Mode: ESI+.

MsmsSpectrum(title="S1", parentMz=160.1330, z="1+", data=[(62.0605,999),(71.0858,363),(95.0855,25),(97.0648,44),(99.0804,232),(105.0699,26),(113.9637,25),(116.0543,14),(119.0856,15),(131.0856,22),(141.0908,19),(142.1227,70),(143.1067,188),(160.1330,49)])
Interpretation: The ion is C8H18NO2+. Class: Organonitrogen compounds. Elutes at 2.1 min.
Fragment ions: 160.1330 = precursor; 143.1067 = C8H15O2+ loss of NH3; 142.1227 = C8H16NO+ loss of H2O; 99.0804 = C6H11O+ loss of C2H7NO; 97.0648 = C6H9O+ loss of C2H9NO; 71.0858 = C5H11+ loss of C3H7NO2; 62.0605 = C2H8NO+ loss of C6H10O

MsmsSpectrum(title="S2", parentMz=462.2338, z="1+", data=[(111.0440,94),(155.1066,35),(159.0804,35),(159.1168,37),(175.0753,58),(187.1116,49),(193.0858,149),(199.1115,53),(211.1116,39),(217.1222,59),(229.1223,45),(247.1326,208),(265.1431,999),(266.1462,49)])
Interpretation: C21H36NO10+; most likely C21H32O10 as [M+NH4]+. No structure assigned. Elutes at 2.1 min.
Fragment ions: 265.1431 = C15H21O4+ loss of C6H15NO6; 247.1326 = C15H19O3+; 229.1223 = C15H17O2+; 217.1222 = C14H17O2+; 199.1115 = C14H15O+; 193.0858 = C11H13O3+; 187.1116 = C13H15O+; 175.0753 = C11H11O2+; 111.0440 = C6H7O2+
Candidates for C21H32O10 [M+NH4]+, with the chance of each: dihydrophaseic acid 4-O-glucoside, CC(C=CC1(O)C2(C)COC1(C)CC(OC1OC(CO)C(O)C(O)C1O)C2)=CC(=O)O: 27%; CC1C2(OC3OC(CO)C(O)C(O)C3O)CC34CC(=O)OC3(CC(O)C4C)C1(C)CO2: 5%; other: 68%

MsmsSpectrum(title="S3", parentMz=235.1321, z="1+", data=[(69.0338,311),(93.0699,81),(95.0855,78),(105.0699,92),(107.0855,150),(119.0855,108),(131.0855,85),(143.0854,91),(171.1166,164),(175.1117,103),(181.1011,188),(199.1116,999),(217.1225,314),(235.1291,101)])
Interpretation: C14H19O3+; most likely C14H18O3 as [M+H]+. No structure assigned. Elutes at 2.1 min.
Fragment ions: 217.1225 = C14H17O2+ loss of H2O; 199.1116 = C14H15O+ loss of 2 H2O; 181.1011 = C14H13+ loss of 3 H2O; 175.1117 = C12H15O+ loss of C2H4O2; 171.1166 = C13H15+ loss of CH2O2 + H2O; 143.0854 = C11H11+ loss of C3H8O3; 131.0855 = C10H11+ loss of C4H8O3; 119.0855 = C9H11+ loss of C5H8O3; 107.0855 = C8H11+ loss of C6H8O3; 105.0699 = C8H9+ loss of C6H10O3; 95.0855 = C7H11+ loss of C7H8O3; 93.0699 = C7H9+ loss of C7H10O3; 69.0338 = C4H5O+ loss of C10H14O2

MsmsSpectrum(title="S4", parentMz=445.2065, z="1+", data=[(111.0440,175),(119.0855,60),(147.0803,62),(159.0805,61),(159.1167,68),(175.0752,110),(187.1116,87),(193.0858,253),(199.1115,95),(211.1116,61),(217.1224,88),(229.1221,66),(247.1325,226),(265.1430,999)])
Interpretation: C21H32O10, [M+H]+, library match (level 2). SMILES CC(C=CC1(O)C2(C)COC1(C)CC(OC1OC(CO)C(O)C(O)C1O)C2)=CC(=O)O Isomers are not excluded. Belongs to Lipids and lipid-like molecules > Prenol lipids. Elutes at 2.1 min.
Fragment ions: 265.1430 = C15H21O4+ loss of C6H12O6; 247.1325 = C15H19O3+ loss of C6H14O7; 229.1221 = C15H17O2+; 217.1224 = C14H17O2+; 211.1116 = C15H15O+; 199.1115 = C14H15O+; 193.0858 = C11H13O3+; 187.1116 = C13H15O+; 175.0752 = C11H11O2+; 159.1167 = C12H15+; 159.0805 = C11H11O+; 147.0803 = C10H11O+; 119.0855 = C9H11+; 111.0440 = C6H7O2+

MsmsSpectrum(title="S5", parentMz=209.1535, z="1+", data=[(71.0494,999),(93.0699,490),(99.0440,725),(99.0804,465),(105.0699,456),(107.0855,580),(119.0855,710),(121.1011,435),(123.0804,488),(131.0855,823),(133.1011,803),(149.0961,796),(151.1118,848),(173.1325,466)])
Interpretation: The ion is C13H21O2+. Elutes at 2.1 min.
Fragment ions: 173.1325 = C13H17+ loss of 2 H2O; 151.1118 = C10H15O+ loss of C3H6O; 131.0855 = C10H11+ loss of C3H10O2; 119.0855 = C9H11+ loss of C4H10O2; 107.0855 = C8H11+ loss of C5H10O2; 105.0699 = C8H9+ loss of C5H12O2; 99.0804 = C6H11O+ loss of C7H10O; 99.0440 = C5H7O2+ loss of C8H14; 93.0699 = C7H9+ loss of C6H12O2; 71.0494 = C4H7O+ loss of C9H14O

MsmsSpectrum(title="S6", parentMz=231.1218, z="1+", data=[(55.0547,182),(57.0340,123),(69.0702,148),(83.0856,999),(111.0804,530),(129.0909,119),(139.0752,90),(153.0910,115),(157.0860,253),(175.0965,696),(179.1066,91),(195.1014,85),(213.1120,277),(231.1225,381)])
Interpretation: C11H19O5+; most likely C11H18O5 as [M+H]+. No structure assigned. Elutes at 2.1 min.
Fragment ions: 231.1225 = precursor; 213.1120 = C11H17O4+ loss of H2O; 195.1014 = C11H15O3+ loss of 2 H2O; 175.0965 = C8H15O4+ loss of C3H4O; 157.0860 = C8H13O3+ loss of C3H6O2; 153.0910 = C9H13O2+ loss of C2H6O3; 139.0752 = C8H11O2+ loss of C3H8O3; 129.0909 = C7H13O2+ loss of C4H6O3; 111.0804 = C7H11O+ loss of C4H8O4; 83.0856 = C6H11+ loss of C5H8O5; 69.0702 = C5H9+ loss of C6H10O5; 57.0340 = C3H5O+ loss of C8H14O4; 55.0547 = C4H7+ loss of C7H12O5
Candidates for C11H18O5 [M+H]+, with the chance of each: 8-(oxiran-2-ylmethoxy)-8-oxooctanoic acid, O=C(O)CCCCCCC(=O)OCC1CO1: 28%; other: 72%

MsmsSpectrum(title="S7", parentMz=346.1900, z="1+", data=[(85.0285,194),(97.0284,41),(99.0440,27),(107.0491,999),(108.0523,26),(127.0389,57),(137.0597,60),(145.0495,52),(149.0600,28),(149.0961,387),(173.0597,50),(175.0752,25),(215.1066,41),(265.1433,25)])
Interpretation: Not annotated. Elutes at 2.1 min.

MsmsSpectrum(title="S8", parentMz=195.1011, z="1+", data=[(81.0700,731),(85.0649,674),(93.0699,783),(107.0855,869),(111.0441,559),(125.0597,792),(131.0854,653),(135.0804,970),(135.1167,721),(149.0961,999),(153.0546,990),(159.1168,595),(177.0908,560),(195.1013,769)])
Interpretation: The ion is C11H15O3+. Elutes at 2.1 min.
Fragment ions: 195.1013 = precursor; 177.0908 = C11H13O2+ loss of H2O; 153.0546 = C8H9O3+ loss of C3H6; 131.0854 = C10H11+ loss of CH2O2 + H2O; 125.0597 = C7H9O2+ loss of C4H6O; 111.0441 = C6H7O2+ loss of C5H8O; 107.0855 = C8H11+ loss of C3H4O3; 93.0699 = C7H9+ loss of C4H6O3; 85.0649 = C5H9O+ loss of C6H6O2; 81.0700 = C6H9+ loss of C5H6O3

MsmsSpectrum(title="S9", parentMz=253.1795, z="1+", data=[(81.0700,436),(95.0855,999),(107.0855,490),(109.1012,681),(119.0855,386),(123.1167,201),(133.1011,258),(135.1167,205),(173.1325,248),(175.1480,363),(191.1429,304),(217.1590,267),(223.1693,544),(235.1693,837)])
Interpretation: C15H25O3+; most likely C15H24O3 as [M+H]+. No structure assigned. Elutes at 2.1 min.
Fragment ions: 235.1693 = C15H23O2+ loss of H2O; 223.1693 = C14H23O2+ loss of CH2O; 217.1590 = C15H21O+ loss of 2 H2O; 191.1429 = C13H19O+ loss of C2H6O2; 175.1480 = C13H19+ loss of C2H6O3; 173.1325 = C13H17+ loss of C2H8O3; 123.1167 = C9H15+ loss of C6H10O3; 119.0855 = C9H11+ loss of C6H14O3; 109.1012 = C8H13+ loss of C7H12O3; 107.0855 = C8H11+ loss of C7H14O3; 95.0855 = C7H11+ loss of C8H14O3; 81.0700 = C6H9+ loss of C9H16O3

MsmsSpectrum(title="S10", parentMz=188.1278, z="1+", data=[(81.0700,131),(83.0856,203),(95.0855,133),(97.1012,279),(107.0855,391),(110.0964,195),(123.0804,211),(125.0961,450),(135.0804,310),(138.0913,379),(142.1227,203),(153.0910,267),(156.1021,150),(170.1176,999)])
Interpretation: C9H18NO3+; most likely C9H17NO3 as [M+H]+. No structure assigned. Class: Fatty Acyls. Elutes at 2.1 min.
Fragment ions: 170.1176 = C9H16NO2+ loss of H2O; 156.1021 = C8H14NO2+ loss of CH4O; 153.0910 = C9H13O2+ loss of H2O + NH3; 142.1227 = C8H16NO+ loss of CH2O2; 138.0913 = C8H12NO+ loss of CH6O2; 110.0964 = C7H12N+ loss of C2H6O3; 107.0855 = C8H11+ loss of CH7NO3; 97.1012 = C7H13+ loss of C2H5NO3; 95.0855 = C7H11+ loss of C2H7NO3; 83.0856 = C6H11+ loss of C3H7NO3; 81.0700 = C6H9+ loss of C3H9NO3
Candidates for C9H17NO3 [M+H]+, with the chance of each: 9-amino-9-oxononanoic acid, NC(=O)CCCCCCCC(=O)O: 41%; other: 59%

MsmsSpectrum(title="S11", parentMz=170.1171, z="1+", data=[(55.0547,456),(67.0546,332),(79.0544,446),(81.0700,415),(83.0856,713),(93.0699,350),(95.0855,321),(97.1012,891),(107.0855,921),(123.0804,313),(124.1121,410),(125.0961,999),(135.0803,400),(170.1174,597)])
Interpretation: The ion is C9H16NO2+. Elutes at 2.2 min.
Fragment ions: 170.1174 = precursor; 124.1121 = C8H14N+ loss of CH2O2; 107.0855 = C8H11+ loss of CH5NO2; 97.1012 = C7H13+ loss of C2H3NO2; 95.0855 = C7H11+ loss of C2H5NO2; 93.0699 = C7H9+ loss of C2H7NO2; 83.0856 = C6H11+ loss of C3H5NO2; 81.0700 = C6H9+ loss of C3H7NO2; 79.0544 = C6H7+ loss of C3H9NO2; 67.0546 = C5H7+ loss of C4H9NO2; 55.0547 = C4H7+ loss of C5H9NO2

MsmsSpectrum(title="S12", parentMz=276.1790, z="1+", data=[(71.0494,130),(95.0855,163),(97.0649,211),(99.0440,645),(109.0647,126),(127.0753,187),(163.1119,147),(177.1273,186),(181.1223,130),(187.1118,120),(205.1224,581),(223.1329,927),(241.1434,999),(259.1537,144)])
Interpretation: C13H26NO5+; most likely C13H22O5 as [M+NH4]+. No structure assigned. Elutes at 2.2 min.
Fragment ions: 259.1537 = C13H23O5+ loss of NH3; 241.1434 = C13H21O4+ loss of H2O + NH3; 223.1329 = C13H19O3+ loss of 2 H2O + NH3; 205.1224 = C13H17O2+ loss of H9NO3; 187.1118 = C13H15O+ loss of H11NO4; 181.1223 = C11H17O2+ loss of C2H9NO3; 177.1273 = C12H17O+ loss of CH9NO4; 163.1119 = C11H15O+ loss of C2H11NO4; 127.0753 = C7H11O2+ loss of C6H15NO3; 109.0647 = C7H9O+ loss of C6H17NO4; 99.0440 = C5H7O2+ loss of C8H19NO3; 97.0649 = C6H9O+ loss of C7H17NO4; 95.0855 = C7H11+ loss of C6H15NO5; 71.0494 = C4H7O+

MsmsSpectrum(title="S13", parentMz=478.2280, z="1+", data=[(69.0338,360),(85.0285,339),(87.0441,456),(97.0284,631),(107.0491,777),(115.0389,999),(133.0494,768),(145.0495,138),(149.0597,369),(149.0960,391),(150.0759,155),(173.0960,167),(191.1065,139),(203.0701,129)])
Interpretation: [M+NH4]+ of C21H32O11; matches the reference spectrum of OCC1(O)COC(OCC2OC(OC(C)CCc3ccc(O)cc3)C(O)C(O)C2O)C1O. Isomers are not excluded. Belongs to Lipids and lipid-like molecules > Fatty Acyls. Elutes at 2.2 min.
Fragment ions: 203.0701 = C12H11O3+; 191.1065 = C12H15O2+; 173.0960 = C12H13O+; 150.0759 = C5H12NO4+; 149.0597 = C9H9O2+; 145.0495 = C6H9O4+; 133.0494 = C5H9O4+; 115.0389 = C5H7O3+; 107.0491 = C7H7O+; 97.0284 = C5H5O2+; 87.0441 = C4H7O2+; 85.0285 = C4H5O2+; 69.0338 = C4H5O+

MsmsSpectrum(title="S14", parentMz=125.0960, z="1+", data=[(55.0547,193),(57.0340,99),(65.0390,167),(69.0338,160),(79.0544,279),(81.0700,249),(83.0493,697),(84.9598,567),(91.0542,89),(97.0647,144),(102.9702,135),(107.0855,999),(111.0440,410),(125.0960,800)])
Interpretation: The ion is C8H13O+. May be an in-source fragment. Elutes at 2.2 min.
Fragment ions: 107.0855 = C8H11+ loss of H2O; 97.0647 = C6H9O+ loss of C2H4; 91.0542 = C7H7+ loss of CH6O; 83.0493 = C5H7O+ loss of C3H6; 81.0700 = C6H9+ loss of C2H4O; 79.0544 = C6H7+ loss of C2H6O; 69.0338 = C4H5O+ loss of C4H8; 65.0390 = C5H5+ loss of C3H8O; 57.0340 = C3H5O+ loss of C5H8; 55.0547 = C4H7+ loss of C4H6O

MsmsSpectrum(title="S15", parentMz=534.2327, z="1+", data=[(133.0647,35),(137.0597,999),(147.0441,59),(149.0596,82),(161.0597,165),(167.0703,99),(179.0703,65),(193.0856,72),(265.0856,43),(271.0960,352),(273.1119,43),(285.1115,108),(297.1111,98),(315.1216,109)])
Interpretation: C27H36NO10+; most likely C27H32O10 as [M+NH4]+. No structure assigned. Class: Dibenzylbutane lignans. Elutes at 2.2 min.
Fragment ions: 315.1216 = C18H19O5+; 297.1111 = C18H17O4+; 285.1115 = C17H17O4+; 273.1119 = C16H17O4+; 271.0960 = C16H15O4+; 265.0856 = C17H13O3+; 193.0856 = C11H13O3+; 179.0703 = C10H11O3+; 167.0703 = C9H11O3+; 161.0597 = C10H9O2+; 149.0596 = C9H9O2+; 147.0441 = C9H7O2+; 137.0597 = C8H9O2+
Candidates for C27H32O10 [M+NH4]+, with the chance of each: COc1cc(C(O)C(CO)Oc2ccc(C(O)C(CO)c3ccc(O)c(OC)c3)cc2OC)ccc1O: 44%; COc1cc(C(O)C(CO)Oc2ccc(C(O)C(CO)Oc3ccccc3OC)cc2OC)ccc1O: 6%; other: 50%

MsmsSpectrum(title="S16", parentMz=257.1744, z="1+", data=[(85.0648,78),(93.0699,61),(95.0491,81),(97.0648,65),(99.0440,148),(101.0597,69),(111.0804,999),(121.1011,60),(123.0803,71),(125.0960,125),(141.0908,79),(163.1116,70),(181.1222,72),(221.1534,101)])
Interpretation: The ion is C14H25O4+. Elutes at 2.2 min.
Fragment ions: 221.1534 = C14H21O2+ loss of 2 H2O; 181.1222 = C11H17O2+ loss of C3H8O2; 163.1116 = C11H15O+ loss of C3H10O3; 141.0908 = C8H13O2+ loss of C6H12O2; 111.0804 = C7H11O+ loss of C7H14O3; 101.0597 = C5H9O2+ loss of C9H16O2; 99.0440 = C5H7O2+ loss of C9H18O2; 97.0648 = C6H9O+ loss of C8H16O3; 95.0491 = C6H7O+ loss of C8H18O3; 93.0699 = C7H9+ loss of C7H16O4; 85.0648 = C5H9O+ loss of C9H16O3

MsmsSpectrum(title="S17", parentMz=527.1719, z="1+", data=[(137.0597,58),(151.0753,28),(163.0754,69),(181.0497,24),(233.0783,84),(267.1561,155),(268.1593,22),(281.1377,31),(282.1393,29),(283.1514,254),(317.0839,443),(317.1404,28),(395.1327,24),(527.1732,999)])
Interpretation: C22H32NaO13+; most likely C22H32O13 as [M+Na]+. No structure assigned. Elutes at 2.2 min.
Fragment ions: 527.1732 = precursor; 317.1404 = C18H21O5+; 317.0839 = C11H18NaO9+; 283.1514 = C13H24NaO5+; 267.1561 = C13H24NaO4+; 233.0783 = C11H14NaO4+; 181.0497 = C9H9O4+; 163.0754 = C10H11O2+; 151.0753 = C9H11O2+; 137.0597 = C8H9O2+

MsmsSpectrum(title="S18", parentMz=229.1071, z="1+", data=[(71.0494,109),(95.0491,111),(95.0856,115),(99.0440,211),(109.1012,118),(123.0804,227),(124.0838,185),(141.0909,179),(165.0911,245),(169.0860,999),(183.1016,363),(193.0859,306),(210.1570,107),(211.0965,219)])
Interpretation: C11H17O5+; most likely C11H16O5 as [M+H]+. No structure assigned. Elutes at 2.2 min.
Fragment ions: 211.0965 = C11H15O4+ loss of H2O; 193.0859 = C11H13O3+ loss of 2 H2O; 183.1016 = C10H15O3+ loss of CH2O2; 169.0860 = C9H13O3+ loss of C2H4O2; 165.0911 = C10H13O2+ loss of CH2O2 + H2O; 141.0909 = C8H13O2+ loss of C3H4O3; 109.1012 = C8H13+ loss of C3H4O5; 99.0440 = C5H7O2+ loss of C6H10O3; 95.0856 = C7H11+ loss of C4H6O5; 95.0491 = C6H7O+ loss of C5H10O4; 71.0494 = C4H7O+ loss of C7H10O4

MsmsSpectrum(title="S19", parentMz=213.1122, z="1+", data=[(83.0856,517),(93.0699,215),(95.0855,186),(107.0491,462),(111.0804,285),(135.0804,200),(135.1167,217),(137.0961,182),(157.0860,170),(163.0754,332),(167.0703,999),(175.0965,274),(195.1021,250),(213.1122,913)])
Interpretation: The ion is C11H17O4+. Elutes at 2.2 min.
Fragment ions: 213.1122 = precursor; 195.1021 = C11H15O3+ loss of H2O; 175.0965 = C8H15O4+ loss of C3H2; 167.0703 = C9H11O3+ loss of C2H6O; 163.0754 = C10H11O2+ loss of CH6O2; 157.0860 = C8H13O3+ loss of C3H4O; 137.0961 = C9H13O+ loss of C2H4O3; 111.0804 = C7H11O+ loss of C4H6O3; 107.0491 = C7H7O+ loss of C4H10O3; 95.0855 = C7H11+ loss of C4H6O4; 93.0699 = C7H9+ loss of C4H8O4; 83.0856 = C6H11+ loss of C5H6O4

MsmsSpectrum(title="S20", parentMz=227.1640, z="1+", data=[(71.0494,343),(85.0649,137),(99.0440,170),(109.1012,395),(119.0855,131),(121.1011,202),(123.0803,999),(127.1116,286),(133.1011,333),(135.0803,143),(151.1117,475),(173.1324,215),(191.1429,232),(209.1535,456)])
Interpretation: Level 3: related to the [M+H]+ ion of 7-methylidene-10-oxo-4-propan-2-ylundec-5-enoic acid, C=C(C=CC(CCC(=O)O)C(C)C)CCC(C)=O, with -C2H2 (-26.0157 Da). That gives C13H22O3 ([M+H]+). The scaffold is a hypothesis. Elutes at 2.2 min.
Fragment ions: 209.1535 = C13H21O2+ loss of H2O; 191.1429 = C13H19O+ loss of 2 H2O; 173.1324 = C13H17+ loss of 3 H2O; 151.1117 = C10H15O+ loss of C3H8O2; 127.1116 = C8H15O+ loss of C5H8O2; 119.0855 = C9H11+ loss of C4H12O3; 109.1012 = C8H13+ loss of C5H10O3; 99.0440 = C5H7O2+ loss of C8H16O; 85.0649 = C5H9O+ loss of C8H14O2; 71.0494 = C4H7O+ loss of C9H16O2

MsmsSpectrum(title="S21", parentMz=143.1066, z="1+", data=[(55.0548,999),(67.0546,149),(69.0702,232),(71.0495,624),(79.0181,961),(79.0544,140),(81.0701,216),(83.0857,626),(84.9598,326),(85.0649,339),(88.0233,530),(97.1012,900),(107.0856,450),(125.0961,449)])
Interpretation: The ion is C8H15O2+. May be an in-source fragment. Elutes at 2.2 min.
Fragment ions: 107.0856 = C8H11+ loss of 2 H2O; 97.1012 = C7H13+ loss of CH2O2; 85.0649 = C5H9O+ loss of C3H6O; 83.0857 = C6H11+ loss of C2H4O2; 81.0701 = C6H9+ loss of C2H6O2; 79.0544 = C6H7+ loss of C2H8O2; 71.0495 = C4H7O+ loss of C4H8O; 69.0702 = C5H9+ loss of C3H6O2; 67.0546 = C5H7+ loss of C3H8O2; 55.0548 = C4H7+ loss of C4H8O2

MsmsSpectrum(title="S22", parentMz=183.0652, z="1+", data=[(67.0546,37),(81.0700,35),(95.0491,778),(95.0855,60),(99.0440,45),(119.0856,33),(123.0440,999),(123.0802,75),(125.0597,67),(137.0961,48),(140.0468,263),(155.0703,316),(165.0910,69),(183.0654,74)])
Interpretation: C9H11O4+; most likely C9H10O4 as [M+H]+. No structure assigned. Elutes at 2.2 min.
Fragment ions: 183.0654 = precursor; 155.0703 = C8H11O3+ loss of CO; 140.0468 = C7H8O3+•; 125.0597 = C7H9O2+ loss of C2H2O2; 123.0440 = C7H7O2+ loss of C2H4O2; 99.0440 = C5H7O2+ loss of C4H4O2; 95.0855 = C7H11+ loss of C2O4; 95.0491 = C6H7O+ loss of C3H4O3
Candidates for C9H10O4 [M+H]+, with the chance of each: Syringaldehyde, COc1cc(C=O)cc(OC)c1O: 29%; 5-hydroxy-2,4-dimethoxybenzaldehyde, COc1cc(OC)c(C=O)cc1O: 3%; 4-hydroxy-2,5-dimethoxybenzaldehyde, COc1cc(C=O)c(OC)cc1O: 3%; other: 65%

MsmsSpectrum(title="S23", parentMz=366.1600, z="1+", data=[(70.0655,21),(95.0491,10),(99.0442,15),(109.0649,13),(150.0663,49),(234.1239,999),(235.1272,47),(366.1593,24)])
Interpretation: Unassigned. Elutes at 2.3 min.

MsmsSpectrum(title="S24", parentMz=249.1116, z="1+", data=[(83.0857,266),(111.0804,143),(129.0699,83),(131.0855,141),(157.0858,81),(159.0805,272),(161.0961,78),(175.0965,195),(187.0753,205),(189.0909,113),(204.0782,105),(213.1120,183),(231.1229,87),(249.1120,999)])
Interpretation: The ion is C14H17O4+. Elutes at 2.3 min.
Fragment ions: 249.1120 = precursor; 204.0782 = C12H12O3+•; 189.0909 = C12H13O2+ loss of C2H4O2; 187.0753 = C12H11O2+ loss of C2H6O2; 161.0961 = C11H13O+ loss of C3H4O3; 159.0805 = C11H11O+ loss of C3H6O3; 157.0858 = C8H13O3+ loss of C6H4O; 131.0855 = C10H11+ loss of C4H6O4; 129.0699 = C10H9+ loss of C4H8O4; 111.0804 = C7H11O+ loss of C7H6O3; 83.0857 = C6H11+ loss of C8H6O4

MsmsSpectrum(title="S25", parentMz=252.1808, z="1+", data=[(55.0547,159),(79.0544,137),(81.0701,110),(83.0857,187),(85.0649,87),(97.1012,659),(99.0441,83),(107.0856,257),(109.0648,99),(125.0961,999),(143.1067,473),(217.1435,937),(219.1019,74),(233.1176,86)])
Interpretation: C11H26NO5+; most likely C11H22O5 as [M+NH4]+. No structure assigned. Elutes at 2.3 min.
Fragment ions: 217.1435 = C11H21O4+ loss of H2O + NH3; 143.1067 = C8H15O2+ loss of C3H11NO3; 109.0648 = C7H9O+ loss of C4H17NO4; 107.0856 = C8H11+ loss of C3H15NO5; 99.0441 = C5H7O2+ loss of C6H19NO3; 97.1012 = C7H13+ loss of C4H13NO5; 85.0649 = C5H9O+ loss of C6H17NO4; 83.0857 = C6H11+ loss of C5H15NO5; 81.0701 = C6H9+ loss of C5H17NO5; 79.0544 = C6H7+ loss of C5H19NO5; 55.0547 = C4H7+ loss of C7H19NO5

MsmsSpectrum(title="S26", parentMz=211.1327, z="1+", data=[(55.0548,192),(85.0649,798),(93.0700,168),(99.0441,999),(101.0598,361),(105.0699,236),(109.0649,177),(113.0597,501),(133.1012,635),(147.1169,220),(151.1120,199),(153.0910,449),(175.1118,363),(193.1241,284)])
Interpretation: The ion is C12H19O3+. Elutes at 2.3 min.
Fragment ions: 175.1118 = C12H15O+ loss of 2 H2O; 153.0910 = C9H13O2+ loss of C3H6O; 151.1120 = C10H15O+ loss of C2H4O2; 147.1169 = C11H15+ loss of CH2O2 + H2O; 113.0597 = C6H9O2+ loss of C6H10O; 109.0649 = C7H9O+ loss of C5H10O2; 105.0699 = C8H9+ loss of C4H10O3; 101.0598 = C5H9O2+ loss of C7H10O; 99.0441 = C5H7O2+ loss of C7H12O; 93.0700 = C7H9+ loss of C5H10O3; 85.0649 = C5H9O+ loss of C7H10O2; 55.0548 = C4H7+ loss of C8H12O3

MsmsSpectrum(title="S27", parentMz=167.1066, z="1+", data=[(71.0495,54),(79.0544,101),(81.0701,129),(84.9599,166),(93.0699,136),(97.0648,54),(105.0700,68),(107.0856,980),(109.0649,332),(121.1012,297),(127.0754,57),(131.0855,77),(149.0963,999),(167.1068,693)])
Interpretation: The ion is C10H15O2+. May be an in-source fragment. Elutes at 2.3 min.
Fragment ions: 167.1068 = precursor; 131.0855 = C10H11+ loss of 2 H2O; 127.0754 = C7H11O2+ loss of C3H4; 109.0649 = C7H9O+ loss of C3H6O; 107.0856 = C8H11+ loss of C2H4O2; 105.0700 = C8H9+ loss of C2H6O2; 97.0648 = C6H9O+ loss of C4H6O; 93.0699 = C7H9+ loss of C3H6O2; 81.0701 = C6H9+ loss of C4H6O2; 79.0544 = C6H7+ loss of C4H8O2; 71.0495 = C4H7O+ loss of C6H8O

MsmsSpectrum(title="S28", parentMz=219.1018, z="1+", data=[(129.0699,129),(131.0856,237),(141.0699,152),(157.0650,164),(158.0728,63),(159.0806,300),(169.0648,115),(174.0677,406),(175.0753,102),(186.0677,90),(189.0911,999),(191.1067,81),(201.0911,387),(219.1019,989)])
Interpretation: The ion is C13H15O3+. Elutes at 2.3 min.
Fragment ions: 219.1019 = precursor; 201.0911 = C13H13O2+ loss of H2O; 191.1067 = C12H15O2+ loss of CO; 189.0911 = C12H13O2+ loss of CH2O; 175.0753 = C11H11O2+ loss of C2H4O; 174.0677 = C11H10O2+•; 169.0648 = C12H9O+ loss of CH6O2; 159.0806 = C11H11O+ loss of C2H4O2; 157.0650 = C11H9O+ loss of C2H6O2; 141.0699 = C11H9+ loss of C2H6O3; 131.0856 = C10H11+ loss of C3H4O3; 129.0699 = C10H9+ loss of C3H6O3

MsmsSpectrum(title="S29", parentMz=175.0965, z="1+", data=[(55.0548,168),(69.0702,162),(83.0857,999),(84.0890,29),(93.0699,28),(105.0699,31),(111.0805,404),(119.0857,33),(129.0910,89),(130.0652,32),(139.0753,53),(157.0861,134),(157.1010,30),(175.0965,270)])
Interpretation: Suberic acid, C8H14O4, [M+H]+, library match (level 2). SMILES O=C(O)CCCCCCC(=O)O. Belongs to Lipids and lipid-like molecules > Fatty Acyls. Possibly an in-source product of S24. Elutes at 2.3 min.
Fragment ions: 175.0965 = precursor; 157.0861 = C8H13O3+ loss of H2O; 139.0753 = C8H11O2+ loss of 2 H2O; 129.0910 = C7H13O2+ loss of CH2O2; 111.0805 = C7H11O+ loss of CH2O2 + H2O; 93.0699 = C7H9+ loss of CH6O4; 83.0857 = C6H11+ loss of C2H4O4; 69.0702 = C5H9+ loss of C3H6O4; 55.0548 = C4H7+ loss of C4H8O4

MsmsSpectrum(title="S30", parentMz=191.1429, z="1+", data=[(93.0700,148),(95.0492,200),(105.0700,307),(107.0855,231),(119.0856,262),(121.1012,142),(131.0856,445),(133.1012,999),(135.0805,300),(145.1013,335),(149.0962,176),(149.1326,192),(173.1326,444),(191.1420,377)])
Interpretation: The ion is C13H19O+. Elutes at 2.3 min.
Fragment ions: 191.1420 = precursor; 173.1326 = C13H17+ loss of H2O; 149.1326 = C11H17+ loss of C2H2O; 145.1013 = C11H13+ loss of C2H6O; 131.0856 = C10H11+ loss of C3H8O; 119.0856 = C9H11+ loss of C4H8O; 107.0855 = C8H11+ loss of C5H8O; 105.0700 = C8H9+ loss of C5H10O; 95.0492 = C6H7O+ loss of C7H12; 93.0700 = C7H9+ loss of C6H10O

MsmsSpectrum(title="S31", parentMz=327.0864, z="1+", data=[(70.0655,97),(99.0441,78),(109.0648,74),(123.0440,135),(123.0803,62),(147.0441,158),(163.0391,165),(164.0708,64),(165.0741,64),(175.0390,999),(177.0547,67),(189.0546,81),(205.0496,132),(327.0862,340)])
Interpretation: The ion is C18H15O6+. Elutes at 2.3 min.
Fragment ions: 327.0862 = precursor; 205.0496 = C11H9O4+ loss of C7H6O2; 189.0546 = C11H9O3+ loss of C7H6O3; 177.0547 = C10H9O3+ loss of C8H6O3; 175.0390 = C10H7O3+ loss of C8H8O3; 163.0391 = C9H7O3+ loss of C9H8O3; 147.0441 = C9H7O2+ loss of C9H8O4; 123.0440 = C7H7O2+; 109.0648 = C7H9O+; 99.0441 = C5H7O2+

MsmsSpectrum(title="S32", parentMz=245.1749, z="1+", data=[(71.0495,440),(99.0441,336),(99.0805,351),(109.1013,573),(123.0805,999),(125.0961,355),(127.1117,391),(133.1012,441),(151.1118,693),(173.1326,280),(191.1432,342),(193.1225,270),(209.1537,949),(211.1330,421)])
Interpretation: C13H25O4+; most likely C13H24O4 as [M+H]+. No structure assigned. Elutes at 2.3 min.
Fragment ions: 211.1330 = C12H19O3+ loss of CH6O; 209.1537 = C13H21O2+ loss of 2 H2O; 193.1225 = C12H17O2+ loss of CH8O2; 191.1432 = C13H19O+ loss of 3 H2O; 173.1326 = C13H17+ loss of H8O4; 151.1118 = C10H15O+ loss of C3H10O3; 127.1117 = C8H15O+ loss of C5H10O3; 109.1013 = C8H13+ loss of C5H12O4; 99.0805 = C6H11O+ loss of C7H14O3; 99.0441 = C5H7O2+ loss of C8H18O2; 71.0495 = C4H7O+ loss of C9H18O3

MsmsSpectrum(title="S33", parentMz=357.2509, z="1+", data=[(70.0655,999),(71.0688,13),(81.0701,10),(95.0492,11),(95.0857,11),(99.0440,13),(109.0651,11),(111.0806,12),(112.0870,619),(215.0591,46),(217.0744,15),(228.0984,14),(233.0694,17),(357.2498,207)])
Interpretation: Unassigned. Elutes at 2.4 min.

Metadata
Source: Homo sapiens
MS platform: Q Exactive
Clinical group: healthy
Extract: ethanol-water (9:1)
Material: feces
Method: C18 positive ESI, Q Exactive
Data set: Amerindians UrbanizationGradient
Repository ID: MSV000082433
